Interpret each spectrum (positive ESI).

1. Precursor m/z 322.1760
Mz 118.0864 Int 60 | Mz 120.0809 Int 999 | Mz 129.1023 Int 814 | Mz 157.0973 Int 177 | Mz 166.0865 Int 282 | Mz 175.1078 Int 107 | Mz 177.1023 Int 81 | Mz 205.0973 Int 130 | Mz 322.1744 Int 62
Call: C16H24N3O4+; most likely C16H23N3O4 as [M+H]+. No structure assigned. Eluted at 129 s.
Assigned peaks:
118.0864 C5H12NO2+
120.0809 C8H10N+
129.1023 C6H13N2O+
157.0973 C7H13N2O2+
166.0865 C9H12NO2+
175.1078 C7H15N2O3+
177.1023 C10H13N2O+
205.0973 C11H13N2O2+
322.1744 precursor

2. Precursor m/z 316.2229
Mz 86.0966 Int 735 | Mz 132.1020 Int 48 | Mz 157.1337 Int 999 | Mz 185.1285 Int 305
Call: C15H30N3O4+; most likely C15H29N3O4 as [M+H]+. No structure assigned. Eluted at 133 s.
Chance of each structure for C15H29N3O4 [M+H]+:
8% Ala-Ile-Ile, CCC(C)C(NC(=O)C(NC(=O)C(C)N)C(C)CC)C(=O)O
6% Ala-Ile-Leu, CCC(C)C(NC(=O)C(C)N)C(=O)NC(CC(C)C)C(=O)O
5% Ala-Leu-Ile, CCC(C)C(NC(=O)C(CC(C)C)NC(=O)C(C)N)C(=O)O
3% Ala-Leu-Leu, CC(C)CC(NC(=O)C(CC(C)C)NC(=O)C(C)N)C(=O)O
78% other
Assigned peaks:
86.0966 C5H12N+
132.1020 C6H14NO2+
157.1337 C8H17N2O+
185.1285 C9H17N2O2+

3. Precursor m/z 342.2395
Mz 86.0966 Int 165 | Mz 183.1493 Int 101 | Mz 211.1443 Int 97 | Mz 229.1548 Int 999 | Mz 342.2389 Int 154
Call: diprotin A, C17H31N3O4, [M+H]+, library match (level 2). SMILES CCC(C)C(N)C(=O)N1CCCC1C(=O)NC(C(=O)O)C(C)CC Regioisomers cannot be ruled out by MS2. (Organic acids and derivatives > Carboxylic acids and derivatives). Eluted at 133 s.
Assigned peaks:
86.0966 C5H12N+
183.1493 C10H19N2O+
211.1443 C11H19N2O2+
229.1548 C11H21N2O3+
342.2389 precursor

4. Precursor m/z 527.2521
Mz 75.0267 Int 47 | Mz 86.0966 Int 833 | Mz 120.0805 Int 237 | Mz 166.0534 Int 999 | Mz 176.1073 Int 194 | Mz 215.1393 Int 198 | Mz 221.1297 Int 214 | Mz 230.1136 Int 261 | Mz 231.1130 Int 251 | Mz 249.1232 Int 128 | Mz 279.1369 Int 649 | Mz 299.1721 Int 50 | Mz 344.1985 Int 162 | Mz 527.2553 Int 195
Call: C24H39N4O7S+; most likely C24H38N4O7S as [M+H]+. No structure assigned. Class: Polypeptides. Eluted at 133 s.
Assigned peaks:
75.0267 C3H7S+
86.0966 C5H12N+
120.0805 C8H10N+
166.0534 C5H12NO3S+
176.1073 C11H14NO+
215.1393 C10H19N2O3+
230.1136 C9H16N3O4+
231.1130 C13H15N2O2+
249.1232 C13H17N2O3+
299.1721 C13H23N4O4+
527.2553 precursor

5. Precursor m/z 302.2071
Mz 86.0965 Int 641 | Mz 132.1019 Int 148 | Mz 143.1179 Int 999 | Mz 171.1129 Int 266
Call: C14H28N3O4+; most likely C14H27N3O4 as [M+H]+. No structure assigned. Eluted at 140 s.
Chance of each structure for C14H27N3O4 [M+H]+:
17% Gly-Ile-Ile, CCC(C)C(NC(=O)C(NC(=O)CN)C(C)CC)C(=O)O
5% Gly-Leu-Ile, CCC(C)C(NC(=O)C(CC(C)C)NC(=O)CN)C(=O)O
4% Gly-Ile-Leu, CCC(C)C(NC(=O)CN)C(=O)NC(CC(C)C)C(=O)O
74% other
Assigned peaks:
86.0965 C5H12N+
132.1019 C6H14NO2+
143.1179 C7H15N2O+
171.1129 C8H15N2O2+

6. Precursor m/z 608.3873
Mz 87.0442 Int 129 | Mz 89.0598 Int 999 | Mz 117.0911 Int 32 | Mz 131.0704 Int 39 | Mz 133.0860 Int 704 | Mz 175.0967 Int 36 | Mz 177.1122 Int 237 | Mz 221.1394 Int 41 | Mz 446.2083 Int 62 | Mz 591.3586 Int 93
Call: C26H54O14, [M+NH4]+: HO-PEG13-OH or an isomer (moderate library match). OCCOCCOCCOCCOCCOCCOCCOCCOCCOCCOCCOCCOCCO. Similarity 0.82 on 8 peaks. Eluted at 150 s.
Assigned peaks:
87.0442 C4H7O2+
89.0598 C4H9O2+
117.0911 C6H13O2+
133.0860 C6H13O3+
177.1122 C8H17O4+
221.1394 C10H21O5+

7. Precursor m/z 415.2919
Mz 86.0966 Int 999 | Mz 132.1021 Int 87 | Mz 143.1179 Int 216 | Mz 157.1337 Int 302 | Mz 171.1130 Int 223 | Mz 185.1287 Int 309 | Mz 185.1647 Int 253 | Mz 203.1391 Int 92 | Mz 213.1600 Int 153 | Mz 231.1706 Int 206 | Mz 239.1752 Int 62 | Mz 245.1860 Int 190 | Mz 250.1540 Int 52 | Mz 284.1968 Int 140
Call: C20H39N4O5+; most likely C20H38N4O5 as [M+H]+. No structure assigned. Eluted at 152 s.
Assigned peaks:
86.0966 C5H12N+
132.1021 C6H14NO2+
143.1179 C7H15N2O+
157.1337 C8H17N2O+
171.1130 C8H15N2O2+
185.1287 C9H17N2O2+
185.1647 C10H21N2O+
203.1391 C9H19N2O3+
213.1600 C11H21N2O2+
231.1706 C11H23N2O3+
239.1752 C13H23N2O2+
245.1860 C12H25N2O3+
284.1968 C14H26N3O3+

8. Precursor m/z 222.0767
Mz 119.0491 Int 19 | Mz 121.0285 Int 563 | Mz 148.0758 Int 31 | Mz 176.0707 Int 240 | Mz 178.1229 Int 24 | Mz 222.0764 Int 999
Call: C11H12NO4+; most likely C11H11NO4 as [M+H]+. No structure assigned. Class: Carboxylic acids and derivatives. Eluted at 154 s.
Chance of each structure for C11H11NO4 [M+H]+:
39% Vulnibactin 2, CC1OC(c2ccccc2O)=NC1C(=O)O
23% CC1(C(=O)O)COC(c2ccccc2O)=N1
38% other
Assigned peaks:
121.0285 C7H5O2+
148.0758 C9H10NO+
176.0707 C10H10NO2+
222.0764 precursor

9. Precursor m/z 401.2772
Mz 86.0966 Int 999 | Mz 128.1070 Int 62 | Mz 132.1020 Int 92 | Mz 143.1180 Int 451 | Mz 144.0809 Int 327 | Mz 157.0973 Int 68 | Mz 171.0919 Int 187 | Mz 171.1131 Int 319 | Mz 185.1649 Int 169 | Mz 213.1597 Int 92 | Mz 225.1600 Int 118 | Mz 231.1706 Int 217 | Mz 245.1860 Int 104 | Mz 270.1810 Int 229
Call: C19H37N4O5+; most likely C19H36N4O5 as [M+H]+. No structure assigned. Class: Polypeptides. Eluted at 157 s.
Assigned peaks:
86.0966 C5H12N+
128.1070 C7H14NO+
132.1020 C6H14NO2+
143.1180 C7H15N2O+
144.0809 C10H10N+
157.0973 C7H13N2O2+
171.0919 C11H11N2+
171.1131 C8H15N2O2+
185.1649 C10H21N2O+
213.1597 C11H21N2O2+
225.1600 C12H21N2O2+
231.1706 C11H23N2O3+
245.1860 C12H25N2O3+
270.1810 C13H24N3O3+

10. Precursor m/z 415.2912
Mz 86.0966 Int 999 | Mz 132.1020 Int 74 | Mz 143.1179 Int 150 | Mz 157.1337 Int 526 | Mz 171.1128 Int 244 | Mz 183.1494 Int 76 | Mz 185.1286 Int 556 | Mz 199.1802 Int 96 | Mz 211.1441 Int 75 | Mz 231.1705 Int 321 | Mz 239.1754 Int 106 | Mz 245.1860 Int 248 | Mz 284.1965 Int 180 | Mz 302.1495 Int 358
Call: C20H39N4O5+; most likely C20H38N4O5 as [M+H]+. No structure assigned. Eluted at 158 s.
Assigned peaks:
86.0966 C5H12N+
132.1020 C6H14NO2+
143.1179 C7H15N2O+
157.1337 C8H17N2O+
171.1128 C8H15N2O2+
183.1494 C10H19N2O+
185.1286 C9H17N2O2+
199.1802 C11H23N2O+
211.1441 C11H19N2O2+
231.1705 C11H23N2O3+
239.1754 C13H23N2O2+
245.1860 C12H25N2O3+
284.1965 C14H26N3O3+

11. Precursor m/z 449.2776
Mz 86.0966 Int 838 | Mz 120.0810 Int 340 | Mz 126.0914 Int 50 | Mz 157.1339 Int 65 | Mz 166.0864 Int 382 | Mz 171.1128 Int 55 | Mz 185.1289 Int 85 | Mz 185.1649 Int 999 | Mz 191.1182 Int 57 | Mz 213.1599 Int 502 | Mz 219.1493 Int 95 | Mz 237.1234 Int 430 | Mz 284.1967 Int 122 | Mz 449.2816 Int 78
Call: C23H37N4O5+; most likely C23H36N4O5 as [M+H]+. No structure assigned. Class: Polypeptides. Eluted at 160 s.
Assigned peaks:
86.0966 C5H12N+
120.0810 C8H10N+
126.0914 C7H12NO+
157.1339 C8H17N2O+
166.0864 C9H12NO2+
171.1128 C8H15N2O2+
185.1289 C9H17N2O2+
185.1649 C10H21N2O+
191.1182 C11H15N2O+
213.1599 C11H21N2O2+
219.1493 C13H19N2O+
237.1234 C12H17N2O3+
284.1967 C14H26N3O3+

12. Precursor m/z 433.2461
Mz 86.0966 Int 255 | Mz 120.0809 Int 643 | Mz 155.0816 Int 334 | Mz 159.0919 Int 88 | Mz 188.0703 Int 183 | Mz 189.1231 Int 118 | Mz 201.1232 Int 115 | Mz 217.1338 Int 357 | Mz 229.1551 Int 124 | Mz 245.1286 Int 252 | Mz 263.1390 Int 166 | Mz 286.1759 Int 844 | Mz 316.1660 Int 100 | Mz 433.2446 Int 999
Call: C22H33N4O5+; most likely C22H32N4O5 as [M+H]+. No structure assigned. Class: Polypeptides. Eluted at 161 s.
Chance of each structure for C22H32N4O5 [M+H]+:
9% CCC(C)C(NC(=O)CNC(=O)C1CCCN1C(=O)C(N)Cc1ccccc1)C(=O)O (in silico)
5% CC(C)CC(NC(=O)CNC(=O)C1CCCN1C(=O)C(N)Cc1ccccc1)C(=O)O (in silico)
86% other
Assigned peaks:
86.0966 C5H12N+
120.0809 C8H10N+
155.0816 C7H11N2O2+
159.0919 C10H11N2+
188.0703 C11H10NO2+
189.1231 C8H17N2O3+
201.1232 C9H17N2O3+
217.1338 C13H17N2O+
229.1551 C11H21N2O3+
245.1286 C14H17N2O2+
263.1390 C14H19N2O3+
286.1759 C13H24N3O4+
316.1660 C17H22N3O3+
433.2446 precursor

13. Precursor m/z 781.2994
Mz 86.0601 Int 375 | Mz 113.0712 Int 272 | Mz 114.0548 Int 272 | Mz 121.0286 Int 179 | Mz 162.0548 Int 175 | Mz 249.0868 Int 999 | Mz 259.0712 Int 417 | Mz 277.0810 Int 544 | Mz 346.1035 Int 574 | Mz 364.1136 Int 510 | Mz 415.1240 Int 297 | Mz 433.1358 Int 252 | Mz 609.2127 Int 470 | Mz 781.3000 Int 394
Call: C32H45N8O15+; most likely C32H44N8O15 as [M+H]+. No structure assigned. Class: Carboxylic acids and derivatives. Eluted at 166 s.
Assigned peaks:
86.0601 C4H8NO+
113.0712 C5H9N2O+
114.0548 C5H8NO2+
121.0286 C7H5O2+
162.0548 C9H8NO2+
249.0868 C12H13N2O4+
259.0712 C13H11N2O4+
781.3000 precursor

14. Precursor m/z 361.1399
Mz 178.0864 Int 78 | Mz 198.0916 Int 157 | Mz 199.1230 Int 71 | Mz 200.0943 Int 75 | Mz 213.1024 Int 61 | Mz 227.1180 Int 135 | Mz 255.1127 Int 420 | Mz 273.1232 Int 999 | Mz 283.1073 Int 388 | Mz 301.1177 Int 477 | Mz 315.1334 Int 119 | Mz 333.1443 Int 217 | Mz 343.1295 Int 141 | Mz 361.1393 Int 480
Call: C18H21N2O6+; most likely C18H20N2O6 as [M+H]+. No structure assigned. Eluted at 171 s.
Chance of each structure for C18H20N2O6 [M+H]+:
9% CC1=C(CCC(=O)O)C(=Cc2[nH]c(C=O)c(C)c2CCC(=O)O)NC1=O (in silico)
3% Cc1c(-c2[nH]c(C=O)c(CCC(=O)O)c2C)[nH]c(C=O)c1CCC(=O)O (in silico)
3% Cc1c(C=O)[nH]c(-c2[nH]c(C=O)c(C)c2CCC(=O)O)c1CCC(=O)O (in silico)
85% other
Assigned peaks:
178.0864 C10H12NO2+
198.0916 C13H12NO+
199.1230 C13H15N2+
213.1024 C13H13N2O+
227.1180 C14H15N2O+
255.1127 C15H15N2O2+
273.1232 C15H17N2O3+
283.1073 C16H15N2O3+
301.1177 C16H17N2O4+
315.1334 C17H19N2O4+
333.1443 C17H21N2O5+
343.1295 C18H19N2O5+
361.1393 precursor

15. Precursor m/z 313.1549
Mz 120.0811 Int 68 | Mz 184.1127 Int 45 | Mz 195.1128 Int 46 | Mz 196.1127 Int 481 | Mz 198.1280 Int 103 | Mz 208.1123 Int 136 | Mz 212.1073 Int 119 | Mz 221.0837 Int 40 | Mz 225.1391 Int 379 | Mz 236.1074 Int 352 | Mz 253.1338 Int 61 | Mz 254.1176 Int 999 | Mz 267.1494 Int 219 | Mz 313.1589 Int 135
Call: C18H21N2O3+; most likely C18H20N2O3 as [M+H]+. No structure assigned. Class: Carboxylic acids and derivatives. Eluted at 177 s.
Chance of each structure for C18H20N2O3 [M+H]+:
16% C=C(C)C=Cc1cccc2c(CC(NC(C)=O)C(=O)O)c[nH]c12 (in silico)
84% other
Assigned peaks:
120.0811 C8H10N+
184.1127 C13H14N+
195.1128 C10H15N2O2+
196.1127 C14H14N+
198.1280 C14H16N+
208.1123 C15H14N+
212.1073 C14H14NO+
225.1391 C15H17N2+
236.1074 C16H14NO+
253.1338 C16H17N2O+
254.1176 C16H16NO2+
267.1494 C17H19N2O+

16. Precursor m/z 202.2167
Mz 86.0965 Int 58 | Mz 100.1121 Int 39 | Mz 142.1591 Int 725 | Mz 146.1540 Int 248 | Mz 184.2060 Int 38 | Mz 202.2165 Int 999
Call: C12H28NO+; most likely C12H27NO as [M+H]+. No structure assigned. Eluted at 179 s.
Chance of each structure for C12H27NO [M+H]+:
16% 4-(dibutylamino)butan-2-ol, CCCCN(CCCC)CCC(C)O (in silico)
84% other
Assigned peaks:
86.0965 C5H12N+
100.1121 C6H14N+
142.1591 C9H20N+
146.1540 C8H20NO+
184.2060 C12H26N+
202.2165 precursor

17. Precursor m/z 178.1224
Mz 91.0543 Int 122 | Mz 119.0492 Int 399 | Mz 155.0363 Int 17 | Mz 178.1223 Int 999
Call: Composition C11H16NO+; not identified further. Eluted at 179 s.
Assigned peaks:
91.0543 C7H7+
119.0492 C8H7O+
178.1223 precursor

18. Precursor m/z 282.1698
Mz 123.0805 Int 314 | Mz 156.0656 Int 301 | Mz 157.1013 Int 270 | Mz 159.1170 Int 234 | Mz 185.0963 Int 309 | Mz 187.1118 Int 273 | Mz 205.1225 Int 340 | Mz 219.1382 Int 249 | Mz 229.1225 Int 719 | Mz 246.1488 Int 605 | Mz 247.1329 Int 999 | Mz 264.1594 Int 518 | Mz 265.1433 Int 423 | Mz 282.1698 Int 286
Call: Level 2: Cycloheximide | C15H23NO4 | [M+H]+ | C1C(=O)NC(=O)CC1CC(O)C1CC(C)CC(C)C1=O The isomer 5-amino-3-[(2E)-2-(3,5-dimethyl-2-oxocyclohexylidene)ethyl]-5-oxopentanoic acid (CC1CC(=CCC(CC(N)=O)CC(=O)O)C(=O)C(C)C1) fits about as well. Class: Organoheterocyclic compounds > Piperidines. Eluted at 182 s.
Assigned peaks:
123.0805 C8H11O+
156.0656 C7H10NO3+
157.1013 C12H13+
159.1170 C12H15+
185.0963 C13H13O+
187.1118 C13H15O+
205.1225 C13H17O2+
219.1382 C14H19O2+
229.1225 C15H17O2+
246.1488 C15H20NO2+
247.1329 C15H19O3+
264.1594 C15H22NO3+
265.1433 C15H21O4+
282.1698 precursor

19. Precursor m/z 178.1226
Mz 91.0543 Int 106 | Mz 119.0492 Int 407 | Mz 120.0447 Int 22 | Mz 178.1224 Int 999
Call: Composition C11H16NO+; not identified further. Eluted at 186 s.
Assigned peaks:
91.0543 C7H7+
119.0492 C8H7O+
120.0447 C7H6NO+
178.1224 precursor

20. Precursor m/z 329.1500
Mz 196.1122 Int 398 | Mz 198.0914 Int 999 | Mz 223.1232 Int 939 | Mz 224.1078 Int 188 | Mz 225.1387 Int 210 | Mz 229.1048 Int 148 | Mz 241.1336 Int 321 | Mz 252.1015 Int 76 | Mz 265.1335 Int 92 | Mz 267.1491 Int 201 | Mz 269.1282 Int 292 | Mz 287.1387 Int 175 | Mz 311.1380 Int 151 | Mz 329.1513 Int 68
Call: C18H21N2O4+; most likely C18H20N2O4 as [M+H]+. No structure assigned. Eluted at 190 s.
Assigned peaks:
196.1122 C14H14N+
198.0914 C13H12NO+
223.1232 C15H15N2+
224.1078 C15H14NO+
225.1387 C15H17N2+
241.1336 C15H17N2O+
252.1015 C16H14NO2+
265.1335 C17H17N2O+
267.1491 C17H19N2O+
269.1282 C16H17N2O2+
287.1387 C16H19N2O3+
311.1380 C18H19N2O3+
329.1513 precursor

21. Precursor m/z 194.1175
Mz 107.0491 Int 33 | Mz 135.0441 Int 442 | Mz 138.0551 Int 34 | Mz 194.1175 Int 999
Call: Composition C11H16NO2+; not identified further. Eluted at 190 s.
Assigned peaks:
107.0491 C7H7O+
135.0441 C8H7O2+
138.0551 C7H8NO2+
194.1175 precursor

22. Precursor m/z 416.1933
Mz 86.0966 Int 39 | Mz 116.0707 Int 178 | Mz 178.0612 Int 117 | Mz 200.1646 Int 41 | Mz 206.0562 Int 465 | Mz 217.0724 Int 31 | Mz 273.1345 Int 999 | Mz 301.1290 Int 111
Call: C20H26N5O5+; most likely C20H25N5O5 as [M+H]+. No structure assigned. Class: Carboxylic acids and derivatives. Eluted at 190 s.
Assigned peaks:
116.0707 C5H10NO2+
178.0612 C8H8N3O2+
206.0562 C9H8N3O3+
273.1345 C14H17N4O2+
301.1290 C15H17N4O3+

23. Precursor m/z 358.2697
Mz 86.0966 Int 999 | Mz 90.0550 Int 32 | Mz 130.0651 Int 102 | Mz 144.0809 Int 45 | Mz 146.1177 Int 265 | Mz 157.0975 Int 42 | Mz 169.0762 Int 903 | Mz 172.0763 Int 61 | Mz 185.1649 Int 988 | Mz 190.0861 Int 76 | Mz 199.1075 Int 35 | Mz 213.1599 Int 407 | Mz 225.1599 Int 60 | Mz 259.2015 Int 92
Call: C18H36N3O4+; most likely C18H35N3O4 as [M+H]+. No structure assigned. Class: Polypeptides. Eluted at 192 s.
Assigned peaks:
86.0966 C5H12N+
130.0651 C9H8N+
144.0809 C10H10N+
146.1177 C7H16NO2+
157.0975 C7H13N2O2+
169.0762 C11H9N2+
172.0763 C11H10NO+
185.1649 C10H21N2O+
190.0861 C11H12NO2+
213.1599 C11H21N2O2+
225.1599 C12H21N2O2+
259.2015 C13H27N2O3+

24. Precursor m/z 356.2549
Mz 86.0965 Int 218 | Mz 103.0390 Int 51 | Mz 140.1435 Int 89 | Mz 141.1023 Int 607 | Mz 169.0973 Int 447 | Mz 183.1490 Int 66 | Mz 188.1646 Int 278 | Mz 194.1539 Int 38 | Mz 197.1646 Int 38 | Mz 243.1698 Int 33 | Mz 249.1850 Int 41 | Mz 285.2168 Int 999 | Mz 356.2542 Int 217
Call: C18H34N3O4+; most likely C18H33N3O4 as [M+H]+. No structure assigned. Class: Polypeptides. Eluted at 193 s.
Assigned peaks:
86.0965 C5H12N+
103.0390 C4H7O3+
140.1435 C9H18N+
141.1023 C7H13N2O+
169.0973 C8H13N2O2+
183.1490 C10H19N2O+
188.1646 C10H22NO2+
249.1850 C16H25O2+
285.2168 C15H29N2O3+
356.2542 precursor

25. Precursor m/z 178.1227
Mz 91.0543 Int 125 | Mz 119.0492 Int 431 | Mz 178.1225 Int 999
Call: Composition C11H16NO+; not identified further. Possibly formed in the source. Eluted at 198 s.
Assigned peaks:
91.0543 C7H7+
119.0492 C8H7O+
178.1225 precursor

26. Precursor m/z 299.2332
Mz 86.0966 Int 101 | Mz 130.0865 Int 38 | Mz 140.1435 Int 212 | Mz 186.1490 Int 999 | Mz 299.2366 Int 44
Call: Best formula C16H30N2O3 as [M+H]+; not identified further. Eluted at 201 s.
Assigned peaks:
86.0966 C5H12N+
140.1435 C9H18N+
186.1490 C10H20NO2+
299.2366 precursor

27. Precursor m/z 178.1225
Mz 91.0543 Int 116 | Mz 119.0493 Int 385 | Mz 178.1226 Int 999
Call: Composition C11H16NO+; not identified further. Eluted at 205 s.
Chance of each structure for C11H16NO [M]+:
19% trimethyl(phenacyl)azanium, C[N+](C)(C)CC(=O)c1ccccc1
6% [(E)-2-(4-hydroxyphenyl)ethenyl]-trimethylazanium, C[N+](C)(C)C=Cc1ccc(O)cc1
6% trimethyl-(4-methylbenzoyl)azanium, Cc1ccc(C(=O)[N+](C)(C)C)cc1
4% (2-formylphenyl)methyl-trimethylazanium, C[N+](C)(C)Cc1ccccc1C=O
65% other
Assigned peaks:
91.0543 C7H7+
119.0493 C8H7O+
178.1226 precursor

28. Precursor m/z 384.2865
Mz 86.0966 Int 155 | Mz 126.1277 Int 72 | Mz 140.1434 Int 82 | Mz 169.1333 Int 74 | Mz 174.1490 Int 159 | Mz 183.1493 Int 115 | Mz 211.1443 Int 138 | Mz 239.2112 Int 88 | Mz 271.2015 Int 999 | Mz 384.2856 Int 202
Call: C20H38N3O4+; most likely C20H37N3O4 as [M+H]+. No structure assigned. Eluted at 208 s.
Assigned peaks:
86.0966 C5H12N+
126.1277 C8H16N+
140.1434 C9H18N+
169.1333 C9H17N2O+
174.1490 C9H20NO2+
183.1493 C10H19N2O+
211.1443 C11H19N2O2+
239.2112 C14H27N2O+
271.2015 C14H27N2O3+
384.2856 precursor

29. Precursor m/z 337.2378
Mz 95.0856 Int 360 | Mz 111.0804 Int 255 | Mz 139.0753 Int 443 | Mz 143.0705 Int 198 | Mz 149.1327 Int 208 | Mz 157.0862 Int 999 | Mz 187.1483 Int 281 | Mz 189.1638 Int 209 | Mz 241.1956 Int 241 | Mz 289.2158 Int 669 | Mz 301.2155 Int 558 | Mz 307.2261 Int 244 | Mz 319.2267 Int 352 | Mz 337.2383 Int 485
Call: Composition C20H33O4+; not identified further. Eluted at 209 s.
Assigned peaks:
95.0856 C7H11+
111.0804 C7H11O+
139.0753 C8H11O2+
143.0705 C7H11O3+
149.1327 C11H17+
157.0862 C8H13O3+
187.1483 C14H19+
189.1638 C14H21+
241.1956 C18H25+
289.2158 C19H29O2+
301.2155 C20H29O2+
307.2261 C19H31O3+
319.2267 C20H31O3+
337.2383 precursor

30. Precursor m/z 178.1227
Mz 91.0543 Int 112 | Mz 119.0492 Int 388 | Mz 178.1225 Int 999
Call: Composition C11H16NO+; not identified further. Eluted at 211 s.
Assigned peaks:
91.0543 C7H7+
119.0492 C8H7O+
178.1225 precursor

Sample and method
Source: Amycolatopsis
Mass spectrometer: Q-Exactive
Study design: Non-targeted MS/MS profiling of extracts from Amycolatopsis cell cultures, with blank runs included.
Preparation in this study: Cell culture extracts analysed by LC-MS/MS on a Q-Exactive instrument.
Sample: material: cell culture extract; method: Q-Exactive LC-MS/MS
Project: Amycolatopsis Extracts
